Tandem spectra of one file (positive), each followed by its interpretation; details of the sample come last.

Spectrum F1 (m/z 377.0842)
51.9705,0.01
69.9574,0.02
102.9845,0.01
135.0435,0.01
137.0597,0.01
163.0388,0.03 [C9H7O3+ caffeoyl acylium]
177.0911,0.02
179.0313,0.01 [C7H8NaO4+]
181.0854,0.01
185.0208,0.04 [C9H6NaO3+]
197.0421,0.03 [C7H10NaO5+]
215.0528,0.08 [C7H12NaO6+]
359.0735,0.04 [C16H16NaO8+]
377.0844,1.00 [C16H18NaO9+ precursor]
Assignment: [M+Na]+, C16H18O9, O=C(C=Cc1ccc(O)c(O)c1)OC1CC(O)(C(=O)O)CC(O)C1O, Chlorogenic Acid [level 2]. Class: Organic oxygen compounds > Organooxygen compounds. CE 27.5.

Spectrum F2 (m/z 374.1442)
56.9656,0.05
85.0290,0.14 [C4H5O2+]
86.0971,0.62
89.0390,0.16 [C7H5+]
117.0337,0.20 [C8H5O+]
123.0445,0.06 [C7H7O2+]
127.0393,0.11 [C6H7O3+]
135.0441,0.15 [C8H7O2+]
137.0596,0.05 [C8H9O2+]
145.0285,0.49 [C9H5O2+]
148.0609,0.04
149.0600,0.09 [C9H9O2+]
151.0391,0.06 [C8H7O3+]
161.0126,0.04
163.0391,0.51 [C9H7O3+]
164.0429,0.05
177.0546,1.00 [C10H9O3+]
178.0580,0.04
195.0652,0.45 [C10H11O4+]
199.1803,0.16
222.0759,0.11 [C11H12NO4+]
227.1753,0.08
261.1450,0.04
273.0286,0.05
295.0966,0.06
Assignment: Composition C16H24NO9+; not identified further. Confidence 1.00. CE 27.5.

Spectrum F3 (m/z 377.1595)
65.0395,0.05 [C5H5+]
93.0341,0.07 [C6H5O+]
111.0445,0.06 [C6H7O2+]
125.0599,0.08 [C7H9O2+]
135.0805,0.06 [C9H11O+]
137.0598,0.11 [C8H9O2+]
151.0392,1.00 [C8H7O3+]
151.0750,0.08 [C9H11O2+]
153.0547,0.16 [C8H9O3+]
161.0598,0.14 [C10H9O2+]
163.0755,0.08 [C10H11O2+]
189.0910,0.13 [C12H13O2+]
191.0704,0.10 [C11H11O3+]
207.1017,0.14 [C12H15O3+]
235.0966,0.05 [C13H15O4+]
283.0971,0.04 [C17H15O4+]
285.1122,0.05 [C17H17O4+]
313.1071,0.04 [C18H17O5+]
329.1385,0.04 [C19H21O5+]
341.1385,0.06 [C20H21O5+]
359.1490,0.14 [C20H23O6+]
Assignment: Composition C20H25O7+; not identified further. Confidence 1.00. CE 27.5.

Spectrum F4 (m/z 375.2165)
91.0548,0.05 [C7H7+]
107.0495,0.08 [C7H7O+]
136.0519,0.12 [C8H8O2+•]
137.0600,0.05 [C8H9O2+]
151.0754,1.00 [C9H11O2+]
163.0754,0.08 [C10H11O2+]
167.0704,0.38 [C9H11O3+]
205.1224,0.20 [C13H17O2+]
221.1535,0.16 [C14H21O2+]
237.1485,0.17 [C14H21O3+]
375.2163,0.05 [C22H31O5+ precursor]
Assignment: Composition C22H31O5+; not identified further. Class: Dibenzylbutane lignans. Confidence 1.00. CE 27.5.

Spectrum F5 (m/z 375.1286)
55.0187,0.05 [C3H3O+]
69.0343,0.09 [C4H5O+]
73.0292,0.34 [C3H5O2+]
81.0341,0.08 [C5H5O+]
85.0292,0.36 [C4H5O2+]
97.0289,0.05 [C5H5O2+]
109.0288,0.09 [C6H5O2+]
127.0389,0.15 [C6H7O3+]
137.0599,0.11 [C8H9O2+]
139.0389,0.05 [C7H7O3+]
141.0547,0.34 [C7H9O3+]
157.0498,0.09 [C7H9O4+]
167.0341,1.00 [C8H7O4+]
167.0703,0.05 [C9H11O3+]
177.0547,0.04 [C10H9O3+]
178.0585,0.04
191.0706,0.05 [C11H11O3+]
195.0655,0.32 [C10H11O4+]
208.0965,0.04
213.0756,0.87 [C10H13O5+]
214.0798,0.07
Assignment: Likely formula C16H22O10 ([M+H]+, ion C16H23O10+). Confidence 0.97. CE 27.5.

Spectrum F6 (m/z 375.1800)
67.0551,0.48 [C5H7+]
69.0342,0.11 [C4H5O+]
79.0549,0.14 [C6H7+]
81.0705,0.31 [C6H9+]
91.0547,0.19 [C7H7+]
93.0705,0.13 [C7H9+]
95.0497,0.49 [C6H7O+]
105.0703,0.23 [C8H9+]
107.0860,0.12 [C8H11+]
109.0652,0.24 [C7H9O+]
117.0703,0.10 [C9H9+]
119.0858,0.12 [C9H11+]
121.0651,0.12 [C8H9O+]
129.0701,0.15 [C10H9+]
131.0856,0.29 [C10H11+]
133.1016,0.10 [C10H13+]
143.0856,0.19 [C11H11+]
145.1011,0.13 [C11H13+]
147.0804,0.10 [C10H11O+]
155.0855,0.39 [C12H11+]
157.1011,0.18 [C12H13+]
159.0806,0.18 [C11H11O+]
161.0960,0.10 [C11H13O+]
169.1011,0.12 [C13H13+]
173.0964,0.10 [C12H13O+]
181.1011,0.17 [C14H13+]
183.1169,0.13 [C14H15+]
199.1117,0.15 [C14H15O+]
223.1478,0.11 [C17H19+]
241.1586,0.32 [C17H21O+]
251.1432,0.11 [C18H19O+]
269.1534,0.34 [C18H21O2+]
297.1486,0.23 [C19H21O3+]
315.1588,1.00 [C19H23O4+]
329.1738,0.14
375.1840,0.23 [C21H27O6+ precursor]
Assignment: Composition C21H27O6+; not identified further. Confidence 1.00. CE 27.5.

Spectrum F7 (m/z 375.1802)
67.0550,0.39 [C5H7+]
79.0550,0.11 [C6H7+]
81.0706,0.25 [C6H9+]
91.0548,0.20 [C7H7+]
93.0704,0.12 [C7H9+]
95.0497,0.45 [C6H7O+]
105.0703,0.23 [C8H9+]
107.0860,0.10 [C8H11+]
109.0651,0.24 [C7H9O+]
119.0858,0.11 [C9H11+]
121.0650,0.11 [C8H9O+]
129.0700,0.13 [C10H9+]
131.0857,0.25 [C10H11+]
133.1014,0.09 [C10H13+]
143.0856,0.21 [C11H11+]
145.1011,0.18 [C11H13+]
147.0804,0.09 [C10H11O+]
155.0854,0.41 [C12H11+]
157.1012,0.17 [C12H13+]
159.0805,0.16 [C11H11O+]
169.1013,0.15 [C13H13+]
173.0961,0.12 [C12H13O+]
181.1011,0.17 [C14H13+]
183.1167,0.13 [C14H15+]
199.1120,0.15 [C14H15O+]
223.1481,0.11 [C17H19+]
241.1584,0.27 [C17H21O+]
251.1431,0.10 [C18H19O+]
269.1535,0.33 [C18H21O2+]
297.1483,0.23 [C19H21O3+]
301.1795,0.10 [C19H25O3+]
315.1588,1.00 [C19H23O4+]
316.1627,0.09
329.1741,0.11
357.1698,0.10 [C21H25O5+]
375.1788,0.16 [C21H27O6+ precursor]
Assignment: Composition C21H27O6+; not identified further. Confidence 1.00. CE 27.5.

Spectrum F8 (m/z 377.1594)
65.0393,0.06 [C5H5+]
93.0340,0.07 [C6H5O+]
111.0445,0.06 [C6H7O2+]
125.0600,0.07 [C7H9O2+]
135.0806,0.04 [C9H11O+]
137.0598,0.11 [C8H9O2+]
151.0391,1.00 [C8H7O3+]
151.0750,0.08 [C9H11O2+]
153.0546,0.17 [C8H9O3+]
161.0598,0.15 [C10H9O2+]
163.0753,0.08 [C10H11O2+]
189.0910,0.13 [C12H13O2+]
191.0701,0.09 [C11H11O3+]
195.1020,0.05 [C11H15O3+]
207.1016,0.15 [C12H15O3+]
235.0961,0.05 [C13H15O4+]
283.0970,0.04 [C17H15O4+]
285.1117,0.04 [C17H17O4+]
313.1066,0.05 [C18H17O5+]
313.1437,0.05 [C19H21O4+]
341.1383,0.08 [C20H21O5+]
359.1487,0.15 [C20H23O6+]
Assignment: Composition C20H25O7+; not identified further. Confidence 1.00. CE 27.5.

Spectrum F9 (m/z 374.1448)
130.0654,1.00 [C9H8N+]
147.0444,0.07 [C9H7O2+]
148.0760,0.07 [C9H10NO+]
158.0602,0.09 [C10H8NO+]
176.0708,0.21 [C10H10NO2+]
194.0814,0.26 [C10H12NO3+]
Assignment: Ion formula probably C16H24NO9+. Confidence 0.81. CE 27.5.

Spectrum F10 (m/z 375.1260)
85.0290,0.05 [C4H5O2+]
137.0598,0.18 [C8H9O2+]
179.0704,0.05 [C10H11O3+]
213.0733,1.00 [C8H14NaO5+]
214.0763,0.04
375.1259,0.09 [C14H24NaO10+ precursor]
Assignment: Likely formula C14H24O10 ([M+Na]+, ion C14H24NaO10+). Confidence 0.96. CE 27.5.

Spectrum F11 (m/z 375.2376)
55.0551,0.25 [C4H7+]
57.0344,0.09 [C3H5O+]
61.0293,0.12 [C2H5O2+]
67.0551,0.12 [C5H7+]
69.0343,0.38 [C4H5O+]
69.0707,0.50 [C5H9+]
71.0499,0.11 [C4H7O+]
79.0551,0.09 [C6H7+]
81.0342,0.14 [C5H5O+]
81.0706,0.30 [C6H9+]
83.0497,0.10 [C5H7O+]
83.0861,0.09 [C6H11+]
85.0290,0.92 [C4H5O2+]
85.0654,0.22 [C5H9O+]
93.0705,0.17 [C7H9+]
95.0860,0.51 [C7H11+]
97.0289,0.28 [C5H5O2+]
97.1015,0.11 [C7H13+]
99.0809,0.29 [C6H11O+]
107.0860,0.31 [C8H11+]
109.0288,0.12 [C6H5O2+]
109.1016,0.17 [C8H13+]
113.0966,0.09 [C7H13O+]
121.1014,0.37 [C9H13+]
123.1170,0.10 [C9H15+]
125.0962,0.09 [C8H13O+]
127.0391,0.18 [C6H7O3+]
135.1169,0.19 [C10H15+]
137.1325,0.27 [C10H17+]
139.1116,0.10 [C9H15O+]
145.0496,0.16 [C6H9O4+]
153.1275,0.10 [C10H17O+]
175.0757,0.12 [C11H11O2+]
177.1638,1.00 [C13H21+]
195.1743,0.38 [C13H23O+]
213.1849,0.43 [C13H25O2+]
Assignment: Composition C19H35O7+; not identified further. Confidence 1.00. CE 27.5.

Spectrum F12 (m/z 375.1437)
73.0292,0.18 [C3H5O2+]
79.0550,0.07 [C6H7+]
91.0548,0.23 [C7H7+]
105.0340,0.05 [C7H5O+]
107.0495,0.09 [C7H7O+]
119.0494,0.24 [C8H7O+]
121.0653,0.05 [C8H9O+]
122.0365,0.22 [C7H6O2+•]
131.0490,0.05 [C9H7O+]
133.0287,0.10 [C8H5O2+]
135.0443,0.06 [C8H7O2+]
137.0598,0.97 [C8H9O2+]
149.0598,0.13 [C9H9O2+]
150.0313,0.24 [C8H6O3+•]
151.0392,1.00 [C8H7O3+]
151.0754,0.30 [C9H11O2+]
153.0548,0.05 [C8H9O3+]
161.0598,0.11 [C10H9O2+]
165.0549,0.88 [C9H9O3+]
181.0859,0.24 [C10H13O3+]
195.0653,0.89 [C10H11O4+]
253.0857,0.14 [C16H13O3+]
270.0866,0.05
273.1132,0.05 [C16H17O4+]
285.1119,0.08 [C17H17O4+]
311.0919,0.06 [C18H15O5+]
325.1078,0.05 [C19H17O5+]
357.1328,0.10 [C20H21O6+]
Assignment: Likely formula C20H22O7 ([M+H]+, ion C20H23O7+). Confidence 0.72. CE 27.5.

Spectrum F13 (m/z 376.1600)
85.0290,0.08 [C4H5O2+]
147.0440,1.00 [C9H7O2+]
148.0473,0.05
179.0703,0.46 [C10H11O3+]
Assignment: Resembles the [M+NH4]+ spectrum of coniferin (COc1cc(C=CCO)ccc1OC1OC(CO)C(O)C(O)C1O, m/z 360.1653); the precursor differs by +O. That gives C16H22O9 ([M+NH4]+). Treat the relationship as a lead only. CE 27.5.

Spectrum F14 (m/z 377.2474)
55.0552,0.03 [C4H7+]
67.0551,0.03 [C5H7+]
81.0705,0.03 [C6H9+]
83.0498,0.07 [C5H7O+]
91.0548,0.02 [C7H7+]
93.0706,0.04 [C7H9+]
95.0861,0.07 [C7H11+]
105.0704,0.05 [C8H9+]
107.0858,0.03 [C8H11+]
111.0443,0.03 [C6H7O2+]
119.0856,0.05 [C9H11+]
128.0623,0.08 [C10H8+•]
131.0860,0.03 [C10H11+]
133.1014,0.04 [C10H13+]
142.0779,0.07 [C11H10+•]
143.0856,0.52 [C11H11+]
145.1009,0.03 [C11H13+]
155.0858,0.03 [C12H11+]
167.0859,0.03 [C13H11+]
168.0934,0.02
169.1013,0.05 [C13H13+]
171.1169,0.23 [C13H15+]
181.1010,0.04 [C14H13+]
183.1169,0.21 [C14H15+]
193.1010,0.04 [C15H13+]
195.1176,0.04 [C15H15+]
197.1320,0.03 [C15H17+]
207.1172,0.04 [C16H15+]
209.1329,0.05 [C16H17+]
221.1322,0.03 [C17H17+]
223.1491,0.03 [C17H19+]
237.1644,0.05 [C18H21+]
249.1634,0.04 [C19H21+]
263.1797,0.03 [C20H23+]
278.2031,0.05 [C21H26+•]
377.2475,1.00 [C26H33O2+ precursor]
Assignment: Ion formula probably C26H33O2+. Confidence 0.65. CE 27.5.

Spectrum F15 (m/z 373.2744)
55.0551,0.18 [C4H7+]
57.0708,0.04 [C4H9+]
67.0551,0.08 [C5H7+]
69.0707,0.25 [C5H9+]
81.0706,0.15 [C6H9+]
83.0862,0.14 [C6H11+]
93.0704,0.09 [C7H9+]
95.0861,0.18 [C7H11+]
97.1018,0.09 [C7H13+]
109.1015,0.09 [C8H13+]
111.1171,0.05 [C8H15+]
123.1172,0.05 [C9H15+]
137.0597,0.11 [C8H9O2+]
139.0755,0.05 [C8H11O2+]
149.0597,0.05 [C9H9O2+]
151.0754,0.23 [C9H11O2+]
165.0546,0.08 [C9H9O3+]
165.0913,0.08 [C10H13O2+]
167.0704,1.00 [C9H11O3+]
168.0739,0.04
175.0755,0.05 [C11H11O2+]
181.0861,0.05 [C10H13O3+]
189.0908,0.06 [C12H13O2+]
191.0700,0.04 [C11H11O3+]
193.0860,0.09 [C11H13O3+]
203.1068,0.04 [C13H15O2+]
205.0859,0.05 [C12H13O3+]
207.1015,0.09 [C12H15O3+]
373.2738,0.19 [C24H37O3+ precursor]
Assignment: Composition C24H37O3+; not identified further. Confidence 0.91. CE 27.5.

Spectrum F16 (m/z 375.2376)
55.0550,0.07 [C4H7+]
69.0342,0.09 [C4H5O+]
69.0707,0.14 [C5H9+]
79.0549,0.09 [C6H7+]
81.0706,0.15 [C6H9+]
83.0864,0.08 [C6H11+]
91.0546,0.09 [C7H7+]
93.0705,0.14 [C7H9+]
95.0860,0.25 [C7H11+]
99.0808,0.15 [C6H11O+]
105.0704,0.09 [C8H9+]
107.0859,0.27 [C8H11+]
109.1015,0.10 [C8H13+]
120.0812,0.09
121.0651,0.09 [C8H9O+]
121.1014,0.47 [C9H13+]
131.0855,0.10 [C10H11+]
135.1168,0.11 [C10H15+]
137.0594,0.07 [C8H9O2+]
138.0912,0.18
143.0856,0.07 [C11H11+]
159.1168,0.15 [C12H15+]
171.0804,0.08 [C12H11O+]
172.0886,0.12 [C12H12O+•]
173.0956,0.08 [C12H13O+]
173.1324,0.10 [C13H17+]
177.1638,1.00 [C13H21+]
186.1041,0.39 [C13H14O+•]
187.1114,0.21 [C13H15O+]
195.1747,0.17 [C13H23O+]
201.1274,0.42 [C14H17O+]
211.1119,0.08
213.1848,0.22 [C13H25O2+]
229.1223,0.64
343.1282,0.07
358.1656,0.16
Assignment: Likely formula C19H34O7 ([M+H]+, ion C19H35O7+). Confidence 0.94. CE 27.5.
Chance of each structure for C19H34O7 [M+H]+: Tsangane L 3-glucoside, CC1=C(CCC(C)O)C(C)(C)CC(OC2OC(CO)C(O)C(O)C2O)C1: 0.20; CC1=C(CCC(C)OC2OC(CO)C(O)C(O)C2O)C(C)(C)CC(O)C1: 0.12; other: 0.68

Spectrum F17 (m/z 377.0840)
89.0394,0.03
117.0337,0.05
135.0443,0.11
145.0285,0.09
163.0390,0.47 [C9H7O3+]
179.0323,0.02
185.0209,0.21 [C9H6NaO3+]
197.0421,0.14 [C7H10NaO5+]
207.0509,0.03
215.0526,0.52 [C7H12NaO6+]
221.0303,0.02
359.0740,0.13 [C16H16NaO8+]
377.0850,1.00 [C16H18NaO9+ precursor]
Assignment: Level 2: Chlorogenic Acid | C16H18O9 | [M+Na]+ | O=C(C=Cc1ccc(O)c(O)c1)OC1CC(O)(C(=O)O)CC(O)C1O The isomer Cryptochlorogenic acid (O=C(C=Cc1ccc(O)c(O)c1)OC1C(O)CC(O)(C(=O)O)CC1O) fits about as well. (Organooxygen compounds). CE 27.5.

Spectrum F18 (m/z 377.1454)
57.0344,0.10 [C3H5O+]
61.0293,0.05 [C2H5O2+]
69.0343,0.18 [C4H5O+]
71.0500,0.04 [C4H7O+]
81.0342,0.05 [C5H5O+]
99.0446,0.06 [C5H7O2+]
172.0870,0.39 [C10H10N3+]
198.0663,0.09 [C11H8N3O+]
200.0819,0.07 [C11H10N3O+]
216.0768,0.22 [C11H10N3O2+]
243.0877,0.86
244.0920,0.05
359.1365,0.04 [C17H19N4O5+]
377.1455,1.00 [C17H21N4O6+ precursor]
Assignment: Level 2: Riboflavin | C17H20N4O6 | [M+H]+ | Cc1cc2nc3c(=O)[nH]c(=O)nc-3n(CC(O)C(O)C(O)CO)c2cc1C. (Organoheterocyclic compounds / Pteridines and derivatives). CE 27.5.

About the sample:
Study organism: Schisandra chinensis
Instrument: Q Exactive
Project: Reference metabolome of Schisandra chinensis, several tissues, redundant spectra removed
